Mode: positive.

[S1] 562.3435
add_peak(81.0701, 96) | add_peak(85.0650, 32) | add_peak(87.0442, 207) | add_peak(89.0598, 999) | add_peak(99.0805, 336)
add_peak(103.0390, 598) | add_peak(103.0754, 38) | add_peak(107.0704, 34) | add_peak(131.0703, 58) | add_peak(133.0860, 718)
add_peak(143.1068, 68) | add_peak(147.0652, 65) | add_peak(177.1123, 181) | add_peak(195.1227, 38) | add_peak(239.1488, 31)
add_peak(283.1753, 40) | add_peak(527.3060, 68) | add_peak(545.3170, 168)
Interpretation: Likely formula C24H48O13 ([M+NH4]+, ion C24H52NO13+). Observed at 322 s.
Peak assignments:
81.0701 = C6H9+
87.0442 = C4H7O2+
89.0598 = C4H9O2+
99.0805 = C6H11O+
103.0390 = C4H7O3+
131.0703 = C6H11O3+
133.0860 = C6H13O3+
143.1068 = C8H15O2+
147.0652 = C6H11O4+
177.1123 = C8H17O4+
527.3060 = C24H47O12+ (loss of H2O + NH3)
545.3170 = C24H49O13+ (loss of NH3)

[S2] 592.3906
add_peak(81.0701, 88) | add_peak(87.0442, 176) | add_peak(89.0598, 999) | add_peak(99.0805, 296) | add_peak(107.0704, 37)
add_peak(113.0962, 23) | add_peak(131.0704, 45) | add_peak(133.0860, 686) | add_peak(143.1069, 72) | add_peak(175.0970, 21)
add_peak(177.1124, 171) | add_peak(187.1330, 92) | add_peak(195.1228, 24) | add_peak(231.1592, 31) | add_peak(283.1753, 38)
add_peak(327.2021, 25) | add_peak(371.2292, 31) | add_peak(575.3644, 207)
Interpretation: Likely formula C26H54O13 ([M+NH4]+, ion C26H58NO13+). Likely class: Organooxygen compounds. Observed at 322 s.
Peak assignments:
81.0701 = C6H9+
87.0442 = C4H7O2+
89.0598 = C4H9O2+
99.0805 = C6H11O+
131.0704 = C6H11O3+
133.0860 = C6H13O3+
143.1069 = C8H15O2+
177.1124 = C8H17O4+
187.1330 = C10H19O3+
575.3644 = C26H55O13+ (loss of NH3)

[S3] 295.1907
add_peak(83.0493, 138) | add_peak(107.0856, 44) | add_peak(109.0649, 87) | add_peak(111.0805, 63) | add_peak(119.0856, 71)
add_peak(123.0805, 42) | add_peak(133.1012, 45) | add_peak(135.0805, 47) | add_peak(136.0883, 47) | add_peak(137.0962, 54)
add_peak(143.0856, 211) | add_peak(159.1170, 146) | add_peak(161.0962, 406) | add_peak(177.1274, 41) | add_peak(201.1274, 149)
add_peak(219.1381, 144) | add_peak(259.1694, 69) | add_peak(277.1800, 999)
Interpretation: Likely formula C17H26O4 ([M+H]+, ion C17H27O4+). Observed at 332 s.
Peak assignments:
83.0493 = C5H7O+
107.0856 = C8H11+ (loss of C9H16O4)
109.0649 = C7H9O+ (loss of C10H18O3)
111.0805 = C7H11O+ (loss of C10H16O3)
119.0856 = C9H11+ (loss of C8H16O4)
123.0805 = C8H11O+ (loss of C9H16O3)
133.1012 = C10H13+ (loss of C7H14O4)
135.0805 = C9H11O+ (loss of C8H16O3)
137.0962 = C9H13O+ (loss of C8H14O3)
143.0856 = C11H11+ (loss of C6H16O4)
159.1170 = C12H15+ (loss of C5H12O4)
161.0962 = C11H13O+ (loss of C6H14O3)
177.1274 = C12H17O+ (loss of C5H10O3)
201.1274 = C14H17O+ (loss of C3H10O3)
219.1381 = C14H19O2+ (loss of C3H8O2)
259.1694 = C17H23O2+ (loss of 2 H2O)
277.1800 = C17H25O3+ (loss of H2O)

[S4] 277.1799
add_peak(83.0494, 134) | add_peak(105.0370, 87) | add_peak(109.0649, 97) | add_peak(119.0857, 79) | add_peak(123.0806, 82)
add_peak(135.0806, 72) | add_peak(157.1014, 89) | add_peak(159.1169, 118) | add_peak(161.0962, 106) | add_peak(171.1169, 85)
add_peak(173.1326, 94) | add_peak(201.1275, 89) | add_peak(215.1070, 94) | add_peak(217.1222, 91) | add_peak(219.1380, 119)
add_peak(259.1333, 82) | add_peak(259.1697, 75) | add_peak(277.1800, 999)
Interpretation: The ion is C17H25O3+. Observed at 327 s.
Peak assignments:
83.0494 = C5H7O+ (loss of C12H18O2)
109.0649 = C7H9O+ (loss of C10H16O2)
119.0857 = C9H11+ (loss of C8H14O3)
123.0806 = C8H11O+ (loss of C9H14O2)
135.0806 = C9H11O+ (loss of C8H14O2)
157.1014 = C12H13+ (loss of C5H12O3)
159.1169 = C12H15+ (loss of C5H10O3)
161.0962 = C11H13O+ (loss of C6H12O2)
171.1169 = C13H15+ (loss of C4H10O3)
173.1326 = C13H17+ (loss of C4H8O3)
201.1275 = C14H17O+ (loss of C3H8O2)
215.1070 = C14H15O2+ (loss of C3H10O)
217.1222 = C14H17O2+ (loss of C3H8O)
219.1380 = C14H19O2+ (loss of C3H6O)
259.1697 = C17H23O2+ (loss of H2O)
277.1800 = C17H25O3+ (precursor)

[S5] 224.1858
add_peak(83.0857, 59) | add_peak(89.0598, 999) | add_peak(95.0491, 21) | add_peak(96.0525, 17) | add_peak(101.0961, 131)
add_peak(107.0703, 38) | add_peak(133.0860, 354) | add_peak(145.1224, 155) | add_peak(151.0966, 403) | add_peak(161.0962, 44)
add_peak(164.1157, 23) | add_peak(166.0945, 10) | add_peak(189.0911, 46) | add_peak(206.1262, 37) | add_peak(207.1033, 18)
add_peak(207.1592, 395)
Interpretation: C10H22O4, seen as [M+NH4]+; assigned to Triethylene glycol monobutyl ether, CCCCOCCOCCOCCO. Likely class: Organooxygen compounds. Observed at 323 s.
Chance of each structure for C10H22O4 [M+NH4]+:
0.96 Triethylene glycol monobutyl ether, CCCCOCCOCCOCCO
0.04 other
Peak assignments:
83.0857 = C6H11+ (loss of C4H15NO4)
89.0598 = C4H9O2+ (loss of C6H17NO2)
101.0961 = C6H13O+ (loss of C4H13NO3)
145.1224 = C8H17O2+ (loss of C2H9NO2)
151.0966 = C6H15O4+ (loss of C4H11N)
207.1592 = C10H23O4+ (loss of NH3)

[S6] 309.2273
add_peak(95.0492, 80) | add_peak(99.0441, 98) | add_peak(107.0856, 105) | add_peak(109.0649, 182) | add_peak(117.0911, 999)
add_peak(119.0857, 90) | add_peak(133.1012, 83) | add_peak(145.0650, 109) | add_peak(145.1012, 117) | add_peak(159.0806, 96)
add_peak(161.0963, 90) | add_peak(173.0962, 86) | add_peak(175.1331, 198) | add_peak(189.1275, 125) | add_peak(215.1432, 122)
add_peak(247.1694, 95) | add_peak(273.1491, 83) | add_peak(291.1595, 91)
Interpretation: Likely formula C15H32O6 ([M+H]+, ion C15H33O6+). Observed at 327 s.
Peak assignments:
95.0492 = C6H7O+
99.0441 = C5H7O2+
107.0856 = C8H11+
109.0649 = C7H9O+
117.0911 = C6H13O2+ (loss of C9H20O4)
119.0857 = C9H11+ (loss of C6H22O6)
133.1012 = C10H13+ (loss of C5H20O6)
145.1012 = C11H13+ (loss of C4H20O6)
161.0963 = C11H13O+ (loss of C4H20O5)
175.1331 = C9H19O3+ (loss of C6H14O3)

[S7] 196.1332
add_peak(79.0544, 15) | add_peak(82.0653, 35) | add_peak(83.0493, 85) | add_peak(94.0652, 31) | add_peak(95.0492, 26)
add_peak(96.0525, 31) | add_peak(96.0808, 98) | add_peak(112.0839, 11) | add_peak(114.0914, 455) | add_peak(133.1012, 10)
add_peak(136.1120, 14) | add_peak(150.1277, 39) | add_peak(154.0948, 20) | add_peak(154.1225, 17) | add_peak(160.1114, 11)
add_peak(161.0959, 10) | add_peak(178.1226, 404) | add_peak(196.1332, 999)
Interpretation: The ion is C11H18NO2+. Observed at 319 s.
Peak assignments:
82.0653 = C5H8N+ (loss of C6H10O2)
83.0493 = C5H7O+ (loss of C6H11NO)
94.0652 = C6H8N+ (loss of C5H10O2)
95.0492 = C6H7O+ (loss of C5H11NO)
96.0808 = C6H10N+ (loss of C5H8O2)
114.0914 = C6H12NO+ (loss of C5H6O)
150.1277 = C10H16N+ (loss of CH2O2)
178.1226 = C11H16NO+ (loss of H2O)
196.1332 = C11H18NO2+ (precursor)

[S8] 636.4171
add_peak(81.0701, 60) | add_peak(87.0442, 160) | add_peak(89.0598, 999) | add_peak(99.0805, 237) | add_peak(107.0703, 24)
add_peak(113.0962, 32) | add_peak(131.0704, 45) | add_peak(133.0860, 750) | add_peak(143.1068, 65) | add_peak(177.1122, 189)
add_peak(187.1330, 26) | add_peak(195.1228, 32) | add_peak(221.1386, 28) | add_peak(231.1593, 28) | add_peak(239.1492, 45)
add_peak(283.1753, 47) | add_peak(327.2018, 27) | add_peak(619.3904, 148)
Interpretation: Likely formula C28H58O14 ([M+NH4]+, ion C28H62NO14+). Observed at 332 s.
Peak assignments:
81.0701 = C6H9+
87.0442 = C4H7O2+
89.0598 = C4H9O2+
99.0805 = C6H11O+
131.0704 = C6H11O3+
133.0860 = C6H13O3+
143.1068 = C8H15O2+
177.1122 = C8H17O4+
239.1492 = C10H23O6+
283.1753 = C12H27O7+
619.3904 = C28H59O14+ (loss of NH3)

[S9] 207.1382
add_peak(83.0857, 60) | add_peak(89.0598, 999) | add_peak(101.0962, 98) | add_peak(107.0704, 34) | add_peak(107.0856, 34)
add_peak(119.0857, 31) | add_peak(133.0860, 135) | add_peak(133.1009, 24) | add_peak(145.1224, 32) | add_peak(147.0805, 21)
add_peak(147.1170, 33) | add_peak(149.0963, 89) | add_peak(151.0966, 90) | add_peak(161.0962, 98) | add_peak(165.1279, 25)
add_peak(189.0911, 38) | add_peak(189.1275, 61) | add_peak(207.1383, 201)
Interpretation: The ion is C13H19O2+. Observed at 324 s.
Peak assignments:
83.0857 = C6H11+ (loss of C7H8O2)
101.0962 = C6H13O+ (loss of C7H6O)
149.0963 = C10H13O+ (loss of C3H6O)
161.0962 = C11H13O+ (loss of C2H6O)
189.1275 = C13H17O+ (loss of H2O)
207.1383 = C13H19O2+ (precursor)

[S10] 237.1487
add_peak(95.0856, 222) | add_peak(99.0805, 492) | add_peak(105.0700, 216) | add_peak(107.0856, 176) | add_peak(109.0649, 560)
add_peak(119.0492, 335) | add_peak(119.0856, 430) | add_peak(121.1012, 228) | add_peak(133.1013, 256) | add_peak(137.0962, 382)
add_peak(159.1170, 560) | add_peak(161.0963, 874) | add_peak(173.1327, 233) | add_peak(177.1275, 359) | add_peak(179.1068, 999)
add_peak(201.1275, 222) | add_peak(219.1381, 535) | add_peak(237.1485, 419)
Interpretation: Likely formula C14H20O3 ([M+H]+, ion C14H21O3+). Observed at 327 s.
Chance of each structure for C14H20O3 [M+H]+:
0.39 CC(=O)C=C(C)C12OOC(C=C1C)CC2(C)C
0.07 CC(=O)C=C(C)C12OC1(C)C1OC1CC2(C)C
0.05 CC(=O)C=CC12OC1(C)C1(CCC2(C)C)CO1
0.49 other
Peak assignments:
95.0856 = C7H11+ (loss of C7H10O3)
99.0805 = C6H11O+ (loss of C8H10O2)
105.0700 = C8H9+ (loss of C6H12O3)
107.0856 = C8H11+ (loss of C6H10O3)
109.0649 = C7H9O+ (loss of C7H12O2)
119.0492 = C8H7O+ (loss of C6H14O2)
119.0856 = C9H11+ (loss of C5H10O3)
121.1012 = C9H13+ (loss of C5H8O3)
133.1013 = C10H13+ (loss of C4H8O3)
137.0962 = C9H13O+ (loss of C5H8O2)
159.1170 = C12H15+ (loss of C2H6O3)
161.0963 = C11H13O+ (loss of C3H8O2)
173.1327 = C13H17+ (loss of CH2O2 + H2O)
177.1275 = C12H17O+ (loss of C2H4O2)
179.1068 = C11H15O2+ (loss of C3H6O)
201.1275 = C14H17O+ (loss of 2 H2O)
219.1381 = C14H19O2+ (loss of H2O)
237.1485 = C14H21O3+ (precursor)

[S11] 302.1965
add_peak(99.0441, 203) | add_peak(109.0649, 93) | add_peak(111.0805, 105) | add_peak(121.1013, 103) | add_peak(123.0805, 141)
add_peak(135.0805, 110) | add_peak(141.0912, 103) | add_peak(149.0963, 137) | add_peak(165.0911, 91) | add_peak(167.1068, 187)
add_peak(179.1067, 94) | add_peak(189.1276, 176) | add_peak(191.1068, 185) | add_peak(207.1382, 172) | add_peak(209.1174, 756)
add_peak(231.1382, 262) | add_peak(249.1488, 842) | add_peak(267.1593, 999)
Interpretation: The ion is C15H28NO5+. Observed at 326 s.
Peak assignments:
99.0441 = C5H7O2+
109.0649 = C7H9O+ (loss of C8H19NO4)
111.0805 = C7H11O+ (loss of C8H17NO4)
121.1013 = C9H13+ (loss of C6H15NO5)
123.0805 = C8H11O+ (loss of C7H17NO4)
135.0805 = C9H11O+ (loss of C6H17NO4)
141.0912 = C8H13O2+ (loss of C7H15NO3)
149.0963 = C10H13O+ (loss of C5H15NO4)
165.0911 = C10H13O2+ (loss of C5H15NO3)
167.1068 = C10H15O2+ (loss of C5H13NO3)
189.1276 = C13H17O+ (loss of C2H11NO4)
191.1068 = C12H15O2+ (loss of C3H13NO3)
207.1382 = C13H19O2+ (loss of C2H9NO3)
209.1174 = C12H17O3+ (loss of C3H11NO2)
231.1382 = C15H19O2+ (loss of H9NO3)
249.1488 = C15H21O3+ (loss of 2 H2O + NH3)
267.1593 = C15H23O4+ (loss of H2O + NH3)

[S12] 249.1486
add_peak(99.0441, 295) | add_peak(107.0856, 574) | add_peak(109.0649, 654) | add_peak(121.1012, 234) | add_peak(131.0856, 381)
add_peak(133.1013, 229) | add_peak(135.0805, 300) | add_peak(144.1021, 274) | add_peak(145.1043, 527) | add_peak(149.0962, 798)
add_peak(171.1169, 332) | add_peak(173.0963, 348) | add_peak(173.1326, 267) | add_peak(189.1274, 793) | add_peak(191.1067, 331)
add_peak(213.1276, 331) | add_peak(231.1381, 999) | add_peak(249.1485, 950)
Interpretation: The ion is C15H21O3+. Observed at 322 s.
Peak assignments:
99.0441 = C5H7O2+ (loss of C10H14O)
107.0856 = C8H11+ (loss of C7H10O3)
109.0649 = C7H9O+ (loss of C8H12O2)
121.1012 = C9H13+ (loss of C6H8O3)
131.0856 = C10H11+ (loss of C5H10O3)
133.1013 = C10H13+ (loss of C5H8O3)
135.0805 = C9H11O+ (loss of C6H10O2)
149.0962 = C10H13O+ (loss of C5H8O2)
171.1169 = C13H15+ (loss of C2H6O3)
173.0963 = C12H13O+ (loss of C3H8O2)
173.1326 = C13H17+ (loss of C2H4O3)
189.1274 = C13H17O+ (loss of C2H4O2)
191.1067 = C12H15O2+ (loss of C3H6O)
213.1276 = C15H17O+ (loss of 2 H2O)
231.1381 = C15H19O2+ (loss of H2O)
249.1485 = C15H21O3+ (precursor)

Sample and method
Source given for the study: environmental samples
Mass spectrometer: Q Exactive
Study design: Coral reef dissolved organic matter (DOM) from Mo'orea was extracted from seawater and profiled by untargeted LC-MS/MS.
Material: seawater DOM (PPL extract)
Method: Q Exactive LC-MS/MS, PPL extract
Setting: coral reef, Mo'orea
Data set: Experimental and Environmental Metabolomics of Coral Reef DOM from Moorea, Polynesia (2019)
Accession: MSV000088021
